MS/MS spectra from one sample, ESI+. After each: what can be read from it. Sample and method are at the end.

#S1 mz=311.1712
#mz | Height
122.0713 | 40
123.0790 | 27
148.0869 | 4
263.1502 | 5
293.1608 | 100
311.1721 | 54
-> Level 4: C14H22N4O4 | [M+H]+. RT = 118 s.
Peak formulas, by exact mass: 122.0713 C6H8N3+ | 123.0790 C6H9N3+• | 263.1502 C13H19N4O2+ loss of CH4O2 | 293.1608 C14H21N4O3+ loss of H2O | 311.1721 precursor

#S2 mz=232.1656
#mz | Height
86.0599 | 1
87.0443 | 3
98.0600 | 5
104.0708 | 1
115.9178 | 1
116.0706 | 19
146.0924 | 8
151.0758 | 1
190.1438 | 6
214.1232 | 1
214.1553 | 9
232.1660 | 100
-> The ion is C10H22N3O3+. RT = 131 s.
Peak formulas, by exact mass: 86.0599 C4H8NO+ | 87.0443 C4H7O2+ | 98.0600 C5H8NO+ | 116.0706 C5H10NO2+ | 146.0924 C5H12N3O2+ loss of C5H10O | 190.1438 C9H20NO3+ loss of CH2N2 | 214.1553 C10H20N3O2+ loss of H2O | 232.1660 precursor
Structure candidates for C10H21N3O3 [M+H]+, most likely first: NC(N)=NCCCC(=O)OCCCCCO (in silico): 0.10 | something else: 0.90

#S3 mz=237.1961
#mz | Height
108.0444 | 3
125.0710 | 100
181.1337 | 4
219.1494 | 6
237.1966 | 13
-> C14H25N2O+; most likely C14H24N2O as [M+H]+. No structure assigned. RT = 147 s.
Peak formulas, by exact mass: 125.0710 C6H9N2O+ | 237.1966 precursor

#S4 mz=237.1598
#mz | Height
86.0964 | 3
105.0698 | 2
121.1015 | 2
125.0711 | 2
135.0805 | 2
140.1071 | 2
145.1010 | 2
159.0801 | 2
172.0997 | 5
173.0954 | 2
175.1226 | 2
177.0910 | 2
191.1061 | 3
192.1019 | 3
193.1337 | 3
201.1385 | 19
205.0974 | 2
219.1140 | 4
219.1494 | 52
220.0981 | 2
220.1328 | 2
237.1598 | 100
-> The ion is C13H21N2O2+. RT = 173 s.
Peak formulas, by exact mass: 86.0964 C5H12N+ | 135.0805 C9H11O+ | 145.1010 C11H13+ loss of C2H8N2O2 | 175.1226 C11H15N2+ loss of C2H6O2 | 177.0910 C11H13O2+ loss of C2H8N2 | 191.1061 C12H15O2+ loss of CH6N2 | 192.1019 C11H14NO2+ loss of C2H7N | 193.1337 C11H17N2O+ loss of C2H4O | 201.1385 C13H17N2+ loss of 2 H2O | 219.1494 C13H19N2O+ loss of H2O | 220.1328 C13H18NO2+ loss of NH3 | 237.1598 precursor

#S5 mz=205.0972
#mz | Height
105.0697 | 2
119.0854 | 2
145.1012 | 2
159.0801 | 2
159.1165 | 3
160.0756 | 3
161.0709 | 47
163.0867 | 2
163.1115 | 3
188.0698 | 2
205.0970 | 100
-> The ion is C11H13N2O2+. RT = 188 s.
Peak formulas, by exact mass: 160.0756 C10H10NO+ loss of CH3NO | 161.0709 C9H9N2O+ loss of C2H4O | 205.0970 precursor

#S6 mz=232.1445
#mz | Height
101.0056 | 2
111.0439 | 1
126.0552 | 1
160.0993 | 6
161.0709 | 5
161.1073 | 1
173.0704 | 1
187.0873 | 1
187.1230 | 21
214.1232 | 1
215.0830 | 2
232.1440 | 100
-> Best ion formula, uncertain: C13H18N3O+. RT = 191 s.
Peak formulas, by exact mass: 160.0993 C10H12N2+• | 161.0709 C9H9N2O+ loss of C4H9N | 173.0704 C10H9N2O+ loss of C3H9N | 187.0873 C11H11N2O+ loss of C2H7N | 187.1230 C12H15N2+ loss of CH3NO | 232.1440 precursor

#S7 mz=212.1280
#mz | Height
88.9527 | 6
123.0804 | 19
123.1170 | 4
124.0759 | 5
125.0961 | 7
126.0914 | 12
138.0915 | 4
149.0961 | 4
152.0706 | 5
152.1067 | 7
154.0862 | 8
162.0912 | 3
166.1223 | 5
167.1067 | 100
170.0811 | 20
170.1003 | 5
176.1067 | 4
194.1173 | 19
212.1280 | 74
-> The ion is C11H18NO3+. RT = 206 s.
Peak formulas, by exact mass: 123.0804 C8H11O+ loss of C3H7NO2 | 124.0759 C7H10NO+ loss of C4H8O2 | 125.0961 C8H13O+ loss of C3H5NO2 | 126.0914 C7H12NO+ loss of C4H6O2 | 138.0915 C8H12NO+ loss of C3H6O2 | 149.0961 C10H13O+ loss of CH5NO2 | 152.0706 C8H10NO2+ loss of C3H8O | 152.1067 C9H14NO+ loss of C2H4O2 | 154.0862 C8H12NO2+ loss of C3H6O | 166.1223 C10H16NO+ loss of CH2O2 | 167.1067 C10H15O2+ loss of CH3NO | 170.0811 C8H12NO3+ loss of C3H6 | 194.1173 C11H16NO2+ loss of H2O | 212.1280 precursor

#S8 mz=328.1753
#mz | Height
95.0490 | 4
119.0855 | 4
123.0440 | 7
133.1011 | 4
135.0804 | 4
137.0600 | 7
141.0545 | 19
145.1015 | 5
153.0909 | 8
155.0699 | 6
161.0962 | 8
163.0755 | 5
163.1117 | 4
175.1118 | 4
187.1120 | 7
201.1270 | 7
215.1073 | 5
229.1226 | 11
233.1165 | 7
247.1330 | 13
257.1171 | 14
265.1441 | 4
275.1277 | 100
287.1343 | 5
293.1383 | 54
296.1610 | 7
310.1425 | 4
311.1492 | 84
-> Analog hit: Isolactarorufin | CC1(C)CC2C(C1)C(C)(O)C13CC1(COC3=O)C2O | [M+NH4]+ | delta +43.9898 | +CO2. (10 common, 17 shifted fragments) Ion C16H26NO6+, neutral C16H22O6. Treat the relationship as a lead only. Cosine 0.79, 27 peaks. RT = 206 s.
Peak formulas, by exact mass: 95.0490 C6H7O+ | 119.0855 C9H11+ | 123.0440 C7H7O2+ | 133.1011 C10H13+ | 135.0804 C9H11O+ | 137.0600 C8H9O2+ | 145.1015 C11H13+ | 161.0962 C11H13O+ | 163.0755 C10H11O2+ | 175.1118 C12H15O+ | 215.1073 C14H15O2+ | 229.1226 C15H17O2+ loss of CH9NO4 | 233.1165 C14H17O3+ loss of C2H9NO3 | 247.1330 C15H19O3+ loss of CH7NO3 | 257.1171 C16H17O3+ loss of H9NO3 | 265.1441 C15H21O4+ loss of CH5NO2 | 275.1277 C16H19O4+ loss of 2 H2O + NH3 | 293.1383 C16H21O5+ loss of H2O + NH3 | 311.1492 C16H23O6+ loss of NH3

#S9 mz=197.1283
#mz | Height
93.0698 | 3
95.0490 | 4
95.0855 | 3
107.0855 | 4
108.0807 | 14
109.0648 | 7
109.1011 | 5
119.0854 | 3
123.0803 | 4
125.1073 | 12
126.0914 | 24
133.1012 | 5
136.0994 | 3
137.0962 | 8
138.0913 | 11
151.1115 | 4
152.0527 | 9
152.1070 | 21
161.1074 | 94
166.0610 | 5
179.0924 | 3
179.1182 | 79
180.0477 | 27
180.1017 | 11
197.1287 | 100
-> The ion is C10H17N2O2+. RT = 207 s.
Peak formulas, by exact mass: 108.0807 C7H10N+ loss of C3H7NO2 | 109.0648 C7H9O+ loss of C3H8N2O | 109.1011 C8H13+ loss of C2H4N2O2 | 125.1073 C7H13N2+ loss of C3H4O2 | 126.0914 C7H12NO+ loss of C3H5NO | 137.0962 C9H13O+ loss of CH4N2O | 138.0913 C8H12NO+ loss of C2H5NO | 152.1070 C9H14NO+ loss of CH3NO | 161.1074 C10H13N2+ loss of 2 H2O | 179.1182 C10H15N2O+ loss of H2O | 180.1017 C10H14NO2+ loss of NH3 | 197.1287 precursor

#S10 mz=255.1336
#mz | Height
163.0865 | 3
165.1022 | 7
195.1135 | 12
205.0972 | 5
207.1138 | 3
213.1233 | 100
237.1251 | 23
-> C12H19N2O4+; most likely C12H18N2O4 as [M+H]+. No structure assigned. RT = 217 s.
Peak formulas, by exact mass: 165.1022 C9H13N2O+ loss of C3H6O3 | 195.1135 C10H15N2O2+ loss of C2H4O2 | 205.0972 C11H13N2O2+ loss of CH6O2 | 213.1233 C10H17N2O3+ loss of C2H2O

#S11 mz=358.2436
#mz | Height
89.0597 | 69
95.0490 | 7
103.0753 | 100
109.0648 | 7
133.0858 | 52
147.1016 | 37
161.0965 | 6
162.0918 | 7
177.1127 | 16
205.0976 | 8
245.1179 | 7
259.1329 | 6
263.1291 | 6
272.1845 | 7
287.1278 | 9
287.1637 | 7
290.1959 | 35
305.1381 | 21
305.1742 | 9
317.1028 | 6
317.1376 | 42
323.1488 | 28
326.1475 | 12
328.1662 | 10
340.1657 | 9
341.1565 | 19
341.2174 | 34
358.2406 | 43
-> The ion is C15H36NO8+. Class: Organooxygen compounds. RT = 241 s.
Peak formulas, by exact mass: 89.0597 C4H9O2+ | 95.0490 C6H7O+ | 103.0753 C5H11O2+ | 109.0648 C7H9O+ | 133.0858 C6H13O3+ | 147.1016 C7H15O3+ | 161.0965 C11H13O+ | 162.0918 C10H12NO+ | 177.1127 C8H17O4+ | 290.1959 C14H28NO5+ loss of CH8O3 | 341.2174 C15H33O8+ loss of NH3 | 358.2406 precursor

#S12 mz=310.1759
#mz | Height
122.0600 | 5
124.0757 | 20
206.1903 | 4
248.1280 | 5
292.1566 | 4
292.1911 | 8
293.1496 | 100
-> Best ion formula, uncertain: C15H24N3O4+. RT = 242 s.
Peak formulas, by exact mass: 122.0600 C7H8NO+ | 124.0757 C7H10NO+ | 206.1903 C14H24N+ | 248.1280 C14H18NO3+ loss of CH6N2O | 293.1496 C15H21N2O4+ loss of NH3

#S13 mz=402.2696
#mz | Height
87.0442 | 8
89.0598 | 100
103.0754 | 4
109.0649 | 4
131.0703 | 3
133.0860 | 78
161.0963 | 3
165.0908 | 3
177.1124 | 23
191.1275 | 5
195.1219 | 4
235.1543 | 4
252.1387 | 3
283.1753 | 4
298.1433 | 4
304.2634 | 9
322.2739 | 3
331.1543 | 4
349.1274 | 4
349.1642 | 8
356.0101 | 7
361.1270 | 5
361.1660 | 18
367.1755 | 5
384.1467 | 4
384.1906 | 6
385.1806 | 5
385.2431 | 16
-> C17H40NO9+; most likely C17H36O9 as [M+NH4]+. No structure assigned. Class: Organooxygen compounds. RT = 244 s.
Peak formulas, by exact mass: 87.0442 C4H7O2+ | 89.0598 C4H9O2+ | 103.0754 C5H11O2+ | 133.0860 C6H13O3+ | 177.1124 C8H17O4+ | 191.1275 C9H19O4+ | 385.2431 C17H37O9+ loss of NH3
Structure candidates for C17H36O9 [M+NH4]+, most likely first: COCCOCCOCCOCCOCCOCCOCCOCCO: 0.10 | CC(O)COCCOCCOCCOCCOCCOCCOCCO: 0.04 | OCCCOCCOCCOCCOCCOCCOCCOCCO (in silico): 0.03 | something else: 0.83

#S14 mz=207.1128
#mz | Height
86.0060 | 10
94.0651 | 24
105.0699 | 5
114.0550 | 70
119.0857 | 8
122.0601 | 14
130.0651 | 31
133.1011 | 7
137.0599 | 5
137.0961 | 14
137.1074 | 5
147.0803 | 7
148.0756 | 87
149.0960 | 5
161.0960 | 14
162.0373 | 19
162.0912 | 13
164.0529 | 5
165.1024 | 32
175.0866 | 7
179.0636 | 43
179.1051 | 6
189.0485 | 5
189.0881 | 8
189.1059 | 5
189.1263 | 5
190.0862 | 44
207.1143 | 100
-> Best ion formula, uncertain: C11H15N2O2+. RT = 266 s.
Peak formulas, by exact mass: 94.0651 C6H8N+ | 105.0699 C8H9+ | 114.0550 C5H8NO2+ loss of C6H7N | 119.0857 C9H11+ loss of C2H4N2O2 | 122.0601 C7H8NO+ loss of C4H7NO | 130.0651 C9H8N+ loss of C2H7NO2 | 133.1011 C10H13+ loss of CH2N2O2 | 137.0599 C8H9O2+ loss of C3H6N2 | 137.0961 C9H13O+ loss of C2H2N2O | 137.1074 C8H13N2+ loss of C3H2O2 | 147.0803 C10H11O+ loss of CH4N2O | 148.0756 C9H10NO+ loss of C2H5NO | 149.0960 C10H13O+ loss of CH2N2O | 162.0912 C10H12NO+ loss of CH3NO | 165.1024 C9H13N2O+ loss of C2H2O | 175.0866 C10H11N2O+ loss of CH4O | 190.0862 C11H12NO2+ loss of NH3 | 207.1143 precursor

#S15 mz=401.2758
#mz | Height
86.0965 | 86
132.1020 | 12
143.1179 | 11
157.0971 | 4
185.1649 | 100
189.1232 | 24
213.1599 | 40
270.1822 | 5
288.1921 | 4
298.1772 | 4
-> C19H37N4O5+; most likely C19H36N4O5 as [M+H]+. No structure assigned. Class: Polypeptides. RT = 278 s.
Peak formulas, by exact mass: 86.0965 C5H12N+ | 132.1020 C6H14NO2+ | 143.1179 C7H15N2O+ | 157.0971 C7H13N2O2+ | 185.1649 C10H21N2O+ | 189.1232 C8H17N2O3+ | 213.1599 C11H21N2O2+ | 270.1822 C13H24N3O3+ | 288.1921 C13H26N3O4+

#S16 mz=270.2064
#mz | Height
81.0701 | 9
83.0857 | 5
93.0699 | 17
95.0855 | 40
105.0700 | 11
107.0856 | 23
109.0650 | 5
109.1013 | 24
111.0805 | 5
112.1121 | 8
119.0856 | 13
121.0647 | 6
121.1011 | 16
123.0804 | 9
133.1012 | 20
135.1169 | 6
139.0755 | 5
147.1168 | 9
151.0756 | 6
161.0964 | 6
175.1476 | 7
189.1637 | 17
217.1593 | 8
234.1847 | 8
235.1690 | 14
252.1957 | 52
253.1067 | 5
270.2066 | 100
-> The ion is C15H28NO3+. RT = 282 s.
Peak formulas, by exact mass: 81.0701 C6H9+ | 83.0857 C6H11+ | 93.0699 C7H9+ | 95.0855 C7H11+ | 105.0700 C8H9+ | 107.0856 C8H11+ | 109.0650 C7H9O+ | 109.1013 C8H13+ | 111.0805 C7H11O+ | 119.0856 C9H11+ | 121.0647 C8H9O+ | 121.1011 C9H13+ | 123.0804 C8H11O+ | 133.1012 C10H13+ | 135.1169 C10H15+ | 139.0755 C8H11O2+ | 147.1168 C11H15+ | 175.1476 C13H19+ loss of C2H9NO3 | 189.1637 C14H21+ loss of CH7NO3 | 217.1593 C15H21O+ loss of 2 H2O + NH3 | 234.1847 C15H24NO+ loss of 2 H2O | 235.1690 C15H23O2+ loss of H2O + NH3 | 252.1957 C15H26NO2+ loss of H2O | 270.2066 precursor

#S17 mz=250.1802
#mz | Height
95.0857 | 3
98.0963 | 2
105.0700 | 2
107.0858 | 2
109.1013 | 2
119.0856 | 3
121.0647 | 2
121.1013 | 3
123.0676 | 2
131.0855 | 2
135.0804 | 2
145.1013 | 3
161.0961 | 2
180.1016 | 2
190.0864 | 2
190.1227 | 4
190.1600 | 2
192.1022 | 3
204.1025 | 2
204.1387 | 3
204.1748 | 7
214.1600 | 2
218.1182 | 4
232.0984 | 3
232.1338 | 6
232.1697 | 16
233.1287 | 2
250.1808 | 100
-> The ion is C15H24NO2+. RT = 286 s.
Peak formulas, by exact mass: 95.0857 C7H11+ | 98.0963 C6H12N+ | 105.0700 C8H9+ | 107.0858 C8H11+ | 109.1013 C8H13+ | 119.0856 C9H11+ | 121.0647 C8H9O+ | 121.1013 C9H13+ | 123.0676 C7H9NO+• | 131.0855 C10H11+ | 135.0804 C9H11O+ | 145.1013 C11H13+ | 161.0961 C11H13O+ loss of C4H11NO | 180.1016 C10H14NO2+ loss of C5H10 | 190.1227 C12H16NO+ loss of C3H8O | 190.1600 C13H20N+ loss of C2H4O2 | 192.1022 C11H14NO2+ loss of C4H10 | 204.1387 C13H18NO+ loss of C2H6O | 204.1748 C14H22N+ loss of CH2O2 | 214.1600 C15H20N+ loss of 2 H2O | 232.1697 C15H22NO+ loss of H2O | 250.1808 precursor

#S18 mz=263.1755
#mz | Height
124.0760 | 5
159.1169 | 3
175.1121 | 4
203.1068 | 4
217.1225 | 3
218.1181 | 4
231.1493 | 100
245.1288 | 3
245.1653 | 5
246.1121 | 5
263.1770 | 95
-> The ion is C15H23N2O2+. RT = 290 s.
Peak formulas, by exact mass: 124.0760 C7H10NO+ | 203.1068 C13H15O2+ loss of C2H8N2 | 231.1493 C14H19N2O+ loss of CH4O | 245.1653 C15H21N2O+ loss of H2O | 263.1770 precursor

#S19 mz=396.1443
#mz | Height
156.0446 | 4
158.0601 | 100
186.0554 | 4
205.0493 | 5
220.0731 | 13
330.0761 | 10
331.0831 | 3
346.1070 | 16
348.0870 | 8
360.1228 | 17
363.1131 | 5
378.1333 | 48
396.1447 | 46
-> The ion is C22H22NO6+. RT = 292 s.
Peak formulas, by exact mass: 156.0446 C10H6NO+ | 158.0601 C10H8NO+ | 186.0554 C11H8NO2+ | 205.0493 C11H9O4+ | 220.0731 C12H12O4+• | 330.0761 C20H12NO4+ loss of C2H10O2 | 346.1070 C21H16NO4+ loss of CH6O2 | 348.0870 C20H14NO5+ loss of C2H8O | 360.1228 C22H18NO4+ loss of 2 H2O | 378.1333 C22H20NO5+ loss of H2O | 396.1447 precursor

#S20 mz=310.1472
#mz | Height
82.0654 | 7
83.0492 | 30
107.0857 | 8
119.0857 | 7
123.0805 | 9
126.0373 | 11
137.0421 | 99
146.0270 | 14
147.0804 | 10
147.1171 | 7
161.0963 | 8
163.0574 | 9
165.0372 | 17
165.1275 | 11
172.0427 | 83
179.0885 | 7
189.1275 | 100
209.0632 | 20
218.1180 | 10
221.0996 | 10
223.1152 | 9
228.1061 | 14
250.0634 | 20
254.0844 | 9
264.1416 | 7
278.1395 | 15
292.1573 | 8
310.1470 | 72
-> C16H24NO3S+; most likely C16H23NO3S as [M+H]+. No structure assigned. RT = 297 s.
Peak formulas, by exact mass: 82.0654 C5H8N+ | 83.0492 C5H7O+ | 107.0857 C8H11+ | 119.0857 C9H11+ | 123.0805 C8H11O+ | 126.0373 C6H8NS+ | 137.0421 C8H9S+ | 146.0270 C5H8NO2S+ | 147.0804 C10H11O+ | 147.1171 C11H15+ | 161.0963 C11H13O+ | 163.0574 C10H11S+ | 165.0372 C9H9OS+ | 165.1275 C11H17O+ | 172.0427 C7H10NO2S+ | 179.0885 C11H15S+ | 189.1275 C13H17O+ | 209.0632 C11H13O2S+ | 218.1180 C13H16NO2+ loss of C3H8OS | 221.0996 C13H17OS+ loss of C3H7NO2 | 223.1152 C13H19OS+ loss of C3H5NO2 | 228.1061 C11H18NO2S+ loss of C5H6O | 254.0844 C12H16NO3S+ loss of C4H8 | 264.1416 C15H22NOS+ loss of CH2O2 | 310.1470 precursor

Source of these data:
Source given for the study: environmental samples
MS platform: Q Exactive
Study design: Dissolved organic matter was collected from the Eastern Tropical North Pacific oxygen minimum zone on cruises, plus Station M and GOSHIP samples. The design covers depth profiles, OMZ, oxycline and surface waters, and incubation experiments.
Sample metadata: extract: solid phase extraction (PPL), methanol; material: dissolved organic matter from seawater (PPL extract); method: C18 reverse phase, Q Exactive, positive ESI; setting: oxycline
Title: Lab ETNP 2017 and 2018
